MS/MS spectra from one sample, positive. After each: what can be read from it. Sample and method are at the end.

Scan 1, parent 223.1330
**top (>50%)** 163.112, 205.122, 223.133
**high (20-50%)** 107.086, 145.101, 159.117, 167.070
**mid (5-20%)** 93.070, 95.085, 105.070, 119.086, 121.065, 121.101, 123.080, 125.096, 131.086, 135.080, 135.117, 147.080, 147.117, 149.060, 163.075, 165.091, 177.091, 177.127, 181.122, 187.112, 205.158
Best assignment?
The ion is C13H19O3+. Estimated probability 1.00. RT 5.7 min.
Peaks: 93.070 = C7H9+ loss of C6H10O3; 95.085 = C7H11+ loss of C6H8O3; 105.070 = C8H9+ loss of C5H10O3; 107.086 = C8H11+ loss of C5H8O3; 119.086 = C9H11+ loss of C4H8O3; 121.065 = C8H9O+ loss of C5H10O2; 123.080 = C8H11O+ loss of C5H8O2; 125.096 = C8H13O+ loss of C5H6O2; 131.086 = C10H11+ loss of C3H8O3; 135.080 = C9H11O+ loss of C4H8O2; 135.117 = C10H15+ loss of C3H4O3; 145.101 = C11H13+ loss of C2H6O3; 147.080 = C10H11O+ loss of C3H8O2; 147.117 = C11H15+ loss of C2H4O3; 149.060 = C9H9O2+ loss of C4H10O; 159.117 = C12H15+ loss of CH2O2 + H2O; 163.075 = C10H11O2+ loss of C3H8O; 163.112 = C11H15O+ loss of C2H4O2; 165.091 = C10H13O2+ loss of C3H6O; 167.070 = C9H11O3+ loss of C4H8; 177.091 = C11H13O2+ loss of C2H6O; 177.127 = C12H17O+ loss of CH2O2; 181.122 = C11H17O2+ loss of C2H2O; 187.112 = C13H15O+ loss of 2 H2O; 205.122 = C13H17O2+ loss of H2O; 223.133 = C13H19O3+ precursor

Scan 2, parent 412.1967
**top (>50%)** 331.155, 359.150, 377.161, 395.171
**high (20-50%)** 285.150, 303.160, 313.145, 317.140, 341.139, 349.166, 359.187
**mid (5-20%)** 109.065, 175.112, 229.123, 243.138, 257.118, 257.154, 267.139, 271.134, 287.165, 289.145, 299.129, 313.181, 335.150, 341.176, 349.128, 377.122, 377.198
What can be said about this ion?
Likely formula C20H26O8 ([M+NH4]+, ion C20H30NO8+). Estimated probability 0.98. RT 5.7 min.
Peaks: 109.065 = C7H9O+; 175.112 = C12H15O+; 229.123 = C15H17O2+ loss of C5H13NO6; 243.138 = C16H19O2+ loss of C4H11NO6; 257.154 = C17H21O2+ loss of C3H9NO6; 267.139 = C18H19O2+ loss of C2H11NO6; 271.134 = C17H19O3+ loss of C3H11NO5; 285.150 = C18H21O3+ loss of C2H9NO5; 287.165 = C18H23O3+ loss of C2H7NO5; 299.129 = C18H19O4+ loss of C2H11NO4; 303.160 = C18H23O4+ loss of C2H7NO4; 331.155 = C19H23O5+ loss of CH7NO3; 341.139 = C20H21O5+ loss of H9NO3; 349.128 = C18H21O7+ loss of C2H9NO; 349.166 = C19H25O6+ loss of CH5NO2; 359.150 = C20H23O6+ loss of 2 H2O + NH3; 377.161 = C20H25O7+ loss of H2O + NH3; 395.171 = C20H27O8+ loss of NH3

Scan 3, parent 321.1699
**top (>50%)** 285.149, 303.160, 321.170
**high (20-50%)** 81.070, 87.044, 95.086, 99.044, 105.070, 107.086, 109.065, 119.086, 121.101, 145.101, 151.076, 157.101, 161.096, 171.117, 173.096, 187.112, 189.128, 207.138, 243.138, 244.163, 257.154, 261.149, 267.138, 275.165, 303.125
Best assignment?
The ion is C18H25O5+. Estimated probability 0.99. RT 5.9 min.
Peaks: 81.070 = C6H9+; 87.044 = C4H7O2+; 95.086 = C7H11+; 99.044 = C5H7O2+; 105.070 = C8H9+; 107.086 = C8H11+; 109.065 = C7H9O+; 119.086 = C9H11+; 145.101 = C11H13+ loss of C7H12O5; 151.076 = C9H11O2+ loss of C9H14O3; 157.101 = C12H13+ loss of C6H12O5; 161.096 = C11H13O+ loss of C7H12O4; 171.117 = C13H15+ loss of C5H10O5; 173.096 = C12H13O+ loss of C6H12O4; 187.112 = C13H15O+ loss of C5H10O4; 189.128 = C13H17O+ loss of C5H8O4; 207.138 = C13H19O2+ loss of C5H6O3; 243.138 = C16H19O2+ loss of C2H6O3; 257.154 = C17H21O2+ loss of CH2O2 + H2O; 261.149 = C16H21O3+ loss of C2H4O2; 267.138 = C18H19O2+ loss of 3 H2O; 275.165 = C17H23O3+ loss of CH2O2; 285.149 = C18H21O3+ loss of 2 H2O; 303.160 = C18H23O4+ loss of H2O; 321.170 = C18H25O5+ precursor

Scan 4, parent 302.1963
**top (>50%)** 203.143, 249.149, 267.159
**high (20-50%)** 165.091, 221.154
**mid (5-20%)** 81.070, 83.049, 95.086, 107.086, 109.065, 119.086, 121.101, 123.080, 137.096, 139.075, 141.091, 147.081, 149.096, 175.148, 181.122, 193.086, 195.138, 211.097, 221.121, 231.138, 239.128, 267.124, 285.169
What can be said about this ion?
The ion is C15H28NO5+. Estimated probability 1.00. RT 5.8 min.
Peaks: 81.070 = C6H9+; 83.049 = C5H7O+; 95.086 = C7H11+; 107.086 = C8H11+ loss of C7H17NO5; 109.065 = C7H9O+ loss of C8H19NO4; 119.086 = C9H11+ loss of C6H17NO5; 123.080 = C8H11O+ loss of C7H17NO4; 137.096 = C9H13O+ loss of C6H15NO4; 139.075 = C8H11O2+ loss of C7H17NO3; 141.091 = C8H13O2+ loss of C7H15NO3; 147.081 = C10H11O+ loss of C5H17NO4; 149.096 = C10H13O+ loss of C5H15NO4; 165.091 = C10H13O2+ loss of C5H15NO3; 175.148 = C13H19+ loss of C2H9NO5; 181.122 = C11H17O2+ loss of C4H11NO3; 195.138 = C12H19O2+ loss of C3H9NO3; 203.143 = C14H19O+ loss of CH9NO4; 221.154 = C14H21O2+ loss of CH7NO3; 231.138 = C15H19O2+ loss of H9NO3; 239.128 = C13H19O4+ loss of C2H9NO; 249.149 = C15H21O3+ loss of 2 H2O + NH3; 267.159 = C15H23O4+ loss of H2O + NH3; 285.169 = C15H25O5+ loss of NH3

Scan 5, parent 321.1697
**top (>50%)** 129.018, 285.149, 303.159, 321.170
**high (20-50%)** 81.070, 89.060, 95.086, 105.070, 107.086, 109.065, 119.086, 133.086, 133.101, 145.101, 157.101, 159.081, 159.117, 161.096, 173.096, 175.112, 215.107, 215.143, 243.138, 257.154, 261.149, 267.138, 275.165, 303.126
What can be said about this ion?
The ion is C18H25O5+. Estimated probability 1.00. RT 5.8 min.
Peaks: 81.070 = C6H9+; 95.086 = C7H11+; 105.070 = C8H9+; 107.086 = C8H11+; 109.065 = C7H9O+; 119.086 = C9H11+; 129.018 = C5H5O4+ loss of C13H20O; 133.101 = C10H13+ loss of C8H12O5; 145.101 = C11H13+ loss of C7H12O5; 157.101 = C12H13+ loss of C6H12O5; 159.081 = C11H11O+ loss of C7H14O4; 159.117 = C12H15+ loss of C6H10O5; 161.096 = C11H13O+ loss of C7H12O4; 173.096 = C12H13O+ loss of C6H12O4; 175.112 = C12H15O+ loss of C6H10O4; 215.107 = C14H15O2+ loss of C4H10O3; 215.143 = C15H19O+ loss of C3H6O4; 243.138 = C16H19O2+ loss of C2H6O3; 257.154 = C17H21O2+ loss of CH2O2 + H2O; 261.149 = C16H21O3+ loss of C2H4O2; 267.138 = C18H19O2+ loss of 3 H2O; 275.165 = C17H23O3+ loss of CH2O2; 285.149 = C18H21O3+ loss of 2 H2O; 303.159 = C18H23O4+ loss of H2O; 321.170 = C18H25O5+ precursor

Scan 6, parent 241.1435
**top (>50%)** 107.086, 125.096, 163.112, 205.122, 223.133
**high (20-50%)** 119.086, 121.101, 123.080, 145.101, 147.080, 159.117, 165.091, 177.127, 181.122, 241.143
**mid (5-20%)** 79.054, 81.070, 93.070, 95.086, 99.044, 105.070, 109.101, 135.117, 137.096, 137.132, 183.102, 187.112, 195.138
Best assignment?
The ion is C13H21O4+. Estimated probability 1.00. RT 5.7 min.
Peaks: 79.054 = C6H7+ loss of C7H14O4; 81.070 = C6H9+ loss of C7H12O4; 93.070 = C7H9+ loss of C6H12O4; 95.086 = C7H11+ loss of C6H10O4; 99.044 = C5H7O2+ loss of C8H14O2; 105.070 = C8H9+ loss of C5H12O4; 107.086 = C8H11+ loss of C5H10O4; 109.101 = C8H13+ loss of C5H8O4; 119.086 = C9H11+ loss of C4H10O4; 123.080 = C8H11O+ loss of C5H10O3; 125.096 = C8H13O+ loss of C5H8O3; 135.117 = C10H15+ loss of C3H6O4; 137.096 = C9H13O+ loss of C4H8O3; 137.132 = C10H17+ loss of C3H4O4; 145.101 = C11H13+ loss of C2H8O4; 147.080 = C10H11O+ loss of C3H10O3; 159.117 = C12H15+ loss of CH6O4; 163.112 = C11H15O+ loss of C2H6O3; 165.091 = C10H13O2+ loss of C3H8O2; 177.127 = C12H17O+ loss of CH2O2 + H2O; 181.122 = C11H17O2+ loss of C2H4O2; 183.102 = C10H15O3+ loss of C3H6O; 187.112 = C13H15O+ loss of 3 H2O; 195.138 = C12H19O2+ loss of CH2O2; 205.122 = C13H17O2+ loss of 2 H2O; 223.133 = C13H19O3+ loss of H2O; 241.143 = C13H21O4+ precursor

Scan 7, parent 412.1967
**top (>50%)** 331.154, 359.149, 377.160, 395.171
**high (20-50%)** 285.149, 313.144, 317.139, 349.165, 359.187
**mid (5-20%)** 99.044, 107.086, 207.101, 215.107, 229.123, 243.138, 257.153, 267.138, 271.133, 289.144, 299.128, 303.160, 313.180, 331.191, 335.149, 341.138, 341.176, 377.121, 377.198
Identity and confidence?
Likely formula C20H26O8 ([M+NH4]+, ion C20H30NO8+). Estimated probability 0.98. RT 5.8 min.
Peaks: 99.044 = C5H7O2+; 107.086 = C8H11+; 207.101 = C12H15O3+; 215.107 = C14H15O2+ loss of C6H15NO6; 229.123 = C15H17O2+ loss of C5H13NO6; 243.138 = C16H19O2+ loss of C4H11NO6; 257.153 = C17H21O2+ loss of C3H9NO6; 267.138 = C18H19O2+ loss of C2H11NO6; 271.133 = C17H19O3+ loss of C3H11NO5; 285.149 = C18H21O3+ loss of C2H9NO5; 289.144 = C17H21O4+ loss of C3H9NO4; 299.128 = C18H19O4+ loss of C2H11NO4; 303.160 = C18H23O4+ loss of C2H7NO4; 313.144 = C19H21O4+ loss of CH9NO4; 317.139 = C18H21O5+ loss of C2H9NO3; 331.154 = C19H23O5+ loss of CH7NO3; 335.149 = C18H23O6+ loss of C2H7NO2; 341.138 = C20H21O5+ loss of H9NO3; 349.165 = C19H25O6+ loss of CH5NO2; 359.149 = C20H23O6+ loss of 2 H2O + NH3; 377.160 = C20H25O7+ loss of H2O + NH3; 395.171 = C20H27O8+ loss of NH3

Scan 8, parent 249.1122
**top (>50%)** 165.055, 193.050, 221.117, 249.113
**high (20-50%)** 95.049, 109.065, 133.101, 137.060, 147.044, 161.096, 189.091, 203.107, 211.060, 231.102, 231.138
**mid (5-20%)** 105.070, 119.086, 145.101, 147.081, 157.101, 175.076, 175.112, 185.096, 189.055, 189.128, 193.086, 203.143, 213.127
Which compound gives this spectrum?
The ion is C14H17O4+. Estimated probability 0.99. RT 5.9 min.
Peaks: 95.049 = C6H7O+ loss of C8H10O3; 105.070 = C8H9+ loss of C6H8O4; 109.065 = C7H9O+ loss of C7H8O3; 119.086 = C9H11+ loss of C5H6O4; 133.101 = C10H13+ loss of C4H4O4; 137.060 = C8H9O2+ loss of C6H8O2; 145.101 = C11H13+ loss of C3H4O4; 147.044 = C9H7O2+ loss of C5H10O2; 147.081 = C10H11O+ loss of C4H6O3; 157.101 = C12H13+ loss of C2H4O4; 161.096 = C11H13O+ loss of C3H4O3; 165.055 = C9H9O3+ loss of C5H8O; 175.076 = C11H11O2+ loss of C3H6O2; 175.112 = C12H15O+ loss of C2H2O3; 185.096 = C13H13O+ loss of CH2O2 + H2O; 189.055 = C11H9O3+ loss of C3H8O; 189.091 = C12H13O2+ loss of C2H4O2; 193.050 = C10H9O4+ loss of C4H8; 193.086 = C11H13O3+ loss of C3H4O; 203.107 = C13H15O2+ loss of CH2O2; 221.117 = C13H17O3+ loss of CO; 231.102 = C14H15O3+ loss of H2O; 249.113 = C14H17O4+ precursor

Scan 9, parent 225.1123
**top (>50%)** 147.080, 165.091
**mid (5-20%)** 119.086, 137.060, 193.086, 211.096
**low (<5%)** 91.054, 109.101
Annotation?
The ion is C12H17O4+. Estimated probability 1.00. RT 5.9 min.
Peaks: 119.086 = C9H11+ loss of C3H6O4; 137.060 = C8H9O2+ loss of C4H8O2; 147.080 = C10H11O+ loss of C2H6O3; 165.091 = C10H13O2+ loss of C2H4O2; 193.086 = C11H13O3+ loss of CH4O; 211.096 = C11H15O4+ loss of CH2

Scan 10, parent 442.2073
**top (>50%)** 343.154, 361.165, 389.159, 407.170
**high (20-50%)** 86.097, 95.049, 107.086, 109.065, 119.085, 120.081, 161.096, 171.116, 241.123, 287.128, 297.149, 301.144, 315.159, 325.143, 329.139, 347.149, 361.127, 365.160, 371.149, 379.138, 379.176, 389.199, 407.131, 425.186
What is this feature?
The ion is C21H32NO9+. Estimated probability 1.00. RT 5.7 min.
Peaks: 95.049 = C6H7O+; 107.086 = C8H11+; 109.065 = C7H9O+; 119.085 = C9H11+; 161.096 = C11H13O+; 171.116 = C13H15+; 241.123 = C16H17O2+; 297.149 = C19H21O3+ loss of C2H11NO6; 301.144 = C18H21O4+ loss of C3H11NO5; 315.159 = C19H23O4+ loss of C2H9NO5; 325.143 = C20H21O4+ loss of CH11NO5; 329.139 = C19H21O5+ loss of C2H11NO4; 343.154 = C20H23O5+ loss of CH9NO4; 347.149 = C19H23O6+ loss of C2H9NO3; 361.165 = C20H25O6+ loss of CH7NO3; 365.160 = C19H25O7+ loss of C2H7NO2; 371.149 = C21H23O6+ loss of H9NO3; 379.138 = C19H23O8+ loss of C2H9NO; 379.176 = C20H27O7+ loss of CH5NO2; 389.159 = C21H25O7+ loss of 2 H2O + NH3; 407.170 = C21H27O8+ loss of H2O + NH3

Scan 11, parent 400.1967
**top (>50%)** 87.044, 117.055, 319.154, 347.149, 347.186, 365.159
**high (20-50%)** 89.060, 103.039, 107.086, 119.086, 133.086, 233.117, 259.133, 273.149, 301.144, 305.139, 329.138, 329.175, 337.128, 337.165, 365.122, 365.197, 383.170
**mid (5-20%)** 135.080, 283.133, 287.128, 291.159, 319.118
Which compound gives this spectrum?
Likely formula C19H26O8 ([M+NH4]+, ion C19H30NO8+). Estimated probability 0.93. RT 5.8 min.
Peaks: 87.044 = C4H7O2+; 89.060 = C4H9O2+; 103.039 = C4H7O3+; 107.086 = C8H11+; 117.055 = C5H9O3+; 119.086 = C9H11+; 133.086 = C6H13O3+; 135.080 = C9H11O+; 233.117 = C14H17O3+ loss of C5H13NO5; 259.133 = C16H19O3+ loss of C3H11NO5; 273.149 = C17H21O3+ loss of C2H9NO5; 283.133 = C18H19O3+ loss of CH11NO5; 287.128 = C17H19O4+ loss of C2H11NO4; 291.159 = C17H23O4+ loss of C2H7NO4; 301.144 = C18H21O4+ loss of CH9NO4; 305.139 = C17H21O5+ loss of C2H9NO3; 319.118 = C17H19O6+ loss of C2H11NO2; 319.154 = C18H23O5+ loss of CH7NO3; 329.138 = C19H21O5+ loss of H9NO3; 337.128 = C17H21O7+ loss of C2H9NO; 337.165 = C18H25O6+ loss of CH5NO2; 347.149 = C19H23O6+ loss of 2 H2O + NH3; 365.159 = C19H25O7+ loss of H2O + NH3; 383.170 = C19H27O8+ loss of NH3

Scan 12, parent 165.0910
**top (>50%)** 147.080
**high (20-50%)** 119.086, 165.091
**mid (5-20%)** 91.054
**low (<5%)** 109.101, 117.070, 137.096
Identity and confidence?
The ion is C10H13O2+. Estimated probability 1.00. RT 5.8 min.
Peaks: 91.054 = C7H7+ loss of C3H6O2; 119.086 = C9H11+ loss of CH2O2; 147.080 = C10H11O+ loss of H2O; 165.091 = C10H13O2+ precursor

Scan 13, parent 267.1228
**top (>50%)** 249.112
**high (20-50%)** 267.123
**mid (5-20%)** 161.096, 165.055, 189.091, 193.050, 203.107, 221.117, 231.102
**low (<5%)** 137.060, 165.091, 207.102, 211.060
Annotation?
Likely formula C14H18O5 ([M+H]+, ion C14H19O5+). Estimated probability 0.91. RT 5.9 min.
Peaks: 161.096 = C11H13O+ loss of C3H6O4; 165.055 = C9H9O3+ loss of C5H10O2; 189.091 = C12H13O2+ loss of C2H6O3; 193.050 = C10H9O4+ loss of C4H10O; 203.107 = C13H15O2+ loss of CH2O2 + H2O; 207.102 = C12H15O3+ loss of C2H4O2; 221.117 = C13H17O3+ loss of CH2O2; 231.102 = C14H15O3+ loss of 2 H2O; 249.112 = C14H17O4+ loss of H2O; 267.123 = C14H19O5+ precursor

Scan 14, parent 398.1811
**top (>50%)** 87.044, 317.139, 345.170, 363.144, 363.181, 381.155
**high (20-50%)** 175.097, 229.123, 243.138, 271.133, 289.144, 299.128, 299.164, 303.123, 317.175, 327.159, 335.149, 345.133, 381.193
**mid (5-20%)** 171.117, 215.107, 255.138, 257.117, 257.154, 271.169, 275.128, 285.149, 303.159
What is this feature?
Likely formula C19H24O8 ([M+NH4]+, ion C19H28NO8+). Estimated probability 0.95. RT 5.8 min.
Peaks: 87.044 = C4H7O2+; 171.117 = C13H15+; 175.097 = C8H15O4+; 215.107 = C14H15O2+ loss of C5H13NO6; 229.123 = C15H17O2+ loss of C4H11NO6; 243.138 = C16H19O2+ loss of C3H9NO6; 255.138 = C17H19O2+ loss of C2H9NO6; 257.117 = C16H17O3+ loss of C3H11NO5; 257.154 = C17H21O2+ loss of C2H7NO6; 271.133 = C17H19O3+ loss of C2H9NO5; 271.169 = C18H23O2+ loss of CH5NO6; 275.128 = C16H19O4+ loss of C3H9NO4; 285.149 = C18H21O3+ loss of CH7NO5; 289.144 = C17H21O4+ loss of C2H7NO4; 299.128 = C18H19O4+ loss of CH9NO4; 303.123 = C17H19O5+ loss of C2H9NO3; 303.159 = C18H23O4+ loss of CH5NO4; 317.139 = C18H21O5+ loss of CH7NO3; 335.149 = C18H23O6+ loss of CH5NO2; 345.133 = C19H21O6+ loss of 2 H2O + NH3; 363.144 = C19H23O7+ loss of H2O + NH3; 381.155 = C19H25O8+ loss of NH3

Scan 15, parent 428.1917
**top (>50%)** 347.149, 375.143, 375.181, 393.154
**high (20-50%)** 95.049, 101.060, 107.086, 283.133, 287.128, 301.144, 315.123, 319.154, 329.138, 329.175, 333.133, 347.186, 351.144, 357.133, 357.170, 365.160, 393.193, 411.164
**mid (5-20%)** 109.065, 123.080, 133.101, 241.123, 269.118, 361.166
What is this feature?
Likely formula C20H26O9 ([M+NH4]+, ion C20H30NO9+). Estimated probability 0.95. RT 5.8 min.
Peaks: 95.049 = C6H7O+; 101.060 = C5H9O2+; 107.086 = C8H11+; 109.065 = C7H9O+; 123.080 = C8H11O+; 133.101 = C10H13+; 269.118 = C17H17O3+ loss of C3H13NO6; 283.133 = C18H19O3+ loss of C2H11NO6; 287.128 = C17H19O4+ loss of C3H11NO5; 301.144 = C18H21O4+ loss of C2H9NO5; 315.123 = C18H19O5+ loss of C2H11NO4; 319.154 = C18H23O5+ loss of C2H7NO4; 329.138 = C19H21O5+ loss of CH9NO4; 333.133 = C18H21O6+ loss of C2H9NO3; 347.149 = C19H23O6+ loss of CH7NO3; 351.144 = C18H23O7+ loss of C2H7NO2; 357.133 = C20H21O6+ loss of H9NO3; 365.160 = C19H25O7+ loss of CH5NO2; 375.143 = C20H23O7+ loss of 2 H2O + NH3; 393.154 = C20H25O8+ loss of H2O + NH3

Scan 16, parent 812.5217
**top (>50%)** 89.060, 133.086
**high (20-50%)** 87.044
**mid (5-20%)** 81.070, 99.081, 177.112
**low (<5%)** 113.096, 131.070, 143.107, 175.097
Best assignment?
Likely formula C36H74O18 ([M+NH4]+, ion C36H78NO18+). Class: Organooxygen compounds. Estimated probability 0.91. RT 6.0 min.
Peaks: 81.070 = C6H9+; 87.044 = C4H7O2+; 89.060 = C4H9O2+; 99.081 = C6H11O+; 113.096 = C7H13O+; 131.070 = C6H11O3+; 133.086 = C6H13O3+; 177.112 = C8H17O4+
Ranked candidates for C36H74O18 [M+NH4]+: 30% CCC(COCCOCCOCCOCCOCCO)(COCCOCCOCCOCCOCCO)COCCOCCOCCOCCOCCO; 5% CCC(COCCOCCOCCOCCO)(COCCOCCOCCOCCO)COCCOCCOCCOCCOCCOCCOCCO (in silico); 4% CCC(CO)(COCCOCCOCCOCCOCCOCCOCCO)COCCOCCOCCOCCOCCOCCOCCOCCO (in silico); 61% something else

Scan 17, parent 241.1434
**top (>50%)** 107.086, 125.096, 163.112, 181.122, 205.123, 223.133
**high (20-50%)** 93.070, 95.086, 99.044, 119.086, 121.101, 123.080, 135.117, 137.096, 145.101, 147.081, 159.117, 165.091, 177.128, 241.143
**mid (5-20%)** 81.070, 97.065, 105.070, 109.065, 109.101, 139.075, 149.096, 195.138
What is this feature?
The ion is C13H21O4+. Estimated probability 1.00. RT 5.8 min.
Peaks: 81.070 = C6H9+ loss of C7H12O4; 93.070 = C7H9+ loss of C6H12O4; 95.086 = C7H11+ loss of C6H10O4; 97.065 = C6H9O+ loss of C7H12O3; 99.044 = C5H7O2+ loss of C8H14O2; 105.070 = C8H9+ loss of C5H12O4; 107.086 = C8H11+ loss of C5H10O4; 109.065 = C7H9O+ loss of C6H12O3; 109.101 = C8H13+ loss of C5H8O4; 119.086 = C9H11+ loss of C4H10O4; 123.080 = C8H11O+ loss of C5H10O3; 125.096 = C8H13O+ loss of C5H8O3; 135.117 = C10H15+ loss of C3H6O4; 137.096 = C9H13O+ loss of C4H8O3; 139.075 = C8H11O2+ loss of C5H10O2; 145.101 = C11H13+ loss of C2H8O4; 147.081 = C10H11O+ loss of C3H10O3; 149.096 = C10H13O+ loss of C3H8O3; 159.117 = C12H15+ loss of CH6O4; 163.112 = C11H15O+ loss of C2H6O3; 165.091 = C10H13O2+ loss of C3H8O2; 177.128 = C12H17O+ loss of CH2O2 + H2O; 181.122 = C11H17O2+ loss of C2H4O2; 195.138 = C12H19O2+ loss of CH2O2; 205.123 = C13H17O2+ loss of 2 H2O; 223.133 = C13H19O3+ loss of H2O; 241.143 = C13H21O4+ precursor

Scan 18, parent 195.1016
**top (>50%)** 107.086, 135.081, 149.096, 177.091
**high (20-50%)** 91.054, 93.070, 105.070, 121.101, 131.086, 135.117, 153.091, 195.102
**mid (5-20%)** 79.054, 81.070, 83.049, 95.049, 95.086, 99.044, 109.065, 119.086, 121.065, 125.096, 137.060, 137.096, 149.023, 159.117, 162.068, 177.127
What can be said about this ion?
The ion is C11H15O3+. Estimated probability 0.99. RT 5.9 min.
Peaks: 79.054 = C6H7+ loss of C5H8O3; 81.070 = C6H9+ loss of C5H6O3; 83.049 = C5H7O+ loss of C6H8O2; 91.054 = C7H7+ loss of C4H8O3; 93.070 = C7H9+ loss of C4H6O3; 95.049 = C6H7O+ loss of C5H8O2; 95.086 = C7H11+ loss of C4H4O3; 99.044 = C5H7O2+ loss of C6H8O; 105.070 = C8H9+ loss of C3H6O3; 107.086 = C8H11+ loss of C3H4O3; 109.065 = C7H9O+ loss of C4H6O2; 119.086 = C9H11+ loss of C2H4O3; 121.065 = C8H9O+ loss of C3H6O2; 125.096 = C8H13O+ loss of C3H2O2; 131.086 = C10H11+ loss of CH2O2 + H2O; 135.081 = C9H11O+ loss of C2H4O2; 137.060 = C8H9O2+ loss of C3H6O; 137.096 = C9H13O+ loss of C2H2O2; 149.096 = C10H13O+ loss of CH2O2; 153.091 = C9H13O2+ loss of C2H2O; 162.068 = C10H10O2+•; 177.091 = C11H13O2+ loss of H2O; 195.102 = C11H15O3+ precursor

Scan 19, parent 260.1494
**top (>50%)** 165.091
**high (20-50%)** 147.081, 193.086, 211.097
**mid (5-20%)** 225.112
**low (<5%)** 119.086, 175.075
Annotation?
The ion is C12H22NO5+. Estimated probability 1.00. RT 5.9 min.
Peaks: 147.081 = C10H11O+ loss of C2H11NO4; 165.091 = C10H13O2+ loss of C2H9NO3; 193.086 = C11H13O3+ loss of CH9NO2; 211.097 = C11H15O4+ loss of CH7NO; 225.112 = C12H17O4+ loss of H2O + NH3

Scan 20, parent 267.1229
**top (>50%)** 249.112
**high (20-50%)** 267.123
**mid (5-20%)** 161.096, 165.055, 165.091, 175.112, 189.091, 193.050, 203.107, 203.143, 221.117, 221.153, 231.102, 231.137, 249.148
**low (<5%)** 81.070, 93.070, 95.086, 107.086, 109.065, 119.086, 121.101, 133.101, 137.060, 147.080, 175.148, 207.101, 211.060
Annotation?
Likely formula C14H18O5 ([M+H]+, ion C14H19O5+). Estimated probability 0.91. RT 5.8 min.
Peaks: 119.086 = C9H11+ loss of C5H8O5; 133.101 = C10H13+ loss of C4H6O5; 137.060 = C8H9O2+ loss of C6H10O3; 161.096 = C11H13O+ loss of C3H6O4; 165.055 = C9H9O3+ loss of C5H10O2; 165.091 = C10H13O2+ loss of C4H6O3; 175.112 = C12H15O+ loss of C2H4O4; 189.091 = C12H13O2+ loss of C2H6O3; 193.050 = C10H9O4+ loss of C4H10O; 203.107 = C13H15O2+ loss of CH2O2 + H2O; 221.117 = C13H17O3+ loss of CH2O2; 231.102 = C14H15O3+ loss of 2 H2O; 249.112 = C14H17O4+ loss of H2O; 267.123 = C14H19O5+ precursor

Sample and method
Source given for the study: environmental samples
MS platform: Q Exactive
Study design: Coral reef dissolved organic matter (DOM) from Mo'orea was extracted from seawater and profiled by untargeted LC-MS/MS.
Setting: coral reef, Mo'orea
Material: seawater DOM (PPL extract)
Method: Q Exactive LC-MS/MS, PPL extract
Title: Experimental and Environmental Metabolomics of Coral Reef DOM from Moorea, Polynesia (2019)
